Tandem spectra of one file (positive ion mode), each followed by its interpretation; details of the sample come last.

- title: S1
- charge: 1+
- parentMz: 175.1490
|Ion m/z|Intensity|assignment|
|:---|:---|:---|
|105.0701|0.94|C8H9+|
|107.0854|0.17|C8H11+|
|117.0692|0.19|C9H9+|
|119.0857|1.00|C9H11+|
|121.1007|0.12|C9H13+|
|131.0855|0.19|C10H11+|
|133.1014|0.71|C10H13+|
|134.1054|0.13||
|147.1167|0.23|C11H15+|
|175.1480|0.49|C13H19+ precursor|
Annotation: Ion formula C13H19+; adduct and structure open. (p = 0.91).

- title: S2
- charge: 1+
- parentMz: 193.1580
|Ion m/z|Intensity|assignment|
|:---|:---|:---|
|105.0707|1.00|C8H9+|
|107.0857|0.64|C8H11+|
|109.0645|0.45|C7H9O+|
|109.1014|0.57|C8H13+|
|119.0852|0.95|C9H11+|
|121.1015|0.75|C9H13+|
|123.0791|0.66||
|133.1010|0.78|C10H13+|
|175.1491|0.62||
|193.1587|0.55|C13H21O+ precursor|
Annotation: Ion formula C13H21O+; adduct and structure open. (p = 0.99).
Possible structures for C13H20O [M+H]+ (probability): Cycloionone, CC1=CC=C2C(C)(C)CCCC2(C)O1 0.25; Isospirene, CC1=CCC(C)C(C)C12C=CC(C)O2 0.15; Edulan II, CC1CC=C2C(C)(C)CC=CC2(C)O1 0.10; 4-propan-2-yl-4,4a,5,6,7,8-hexahydro-3H-naphthalen-2-one, CC(C)C1CC(=O)C=C2CCCCC21 0.04; CC12CCCC=C1C(C)(C)C(=O)CC2 0.03; other 0.43

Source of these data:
Sample origin: Fungi
Mass spectrometer: Xevo G2-S QTof
Study design: Metabolomic profiling of a collection of fungal isolates from the Brazilian Amazon, analysed by LC-MS for molecular networking. No experimental groups or comparisons are defined.
Setting: Brazilian Amazon
Method: Xevo G2-S QTof
Dataset: Metabolomic data of Fungus from Brazilian amazon
MassIVE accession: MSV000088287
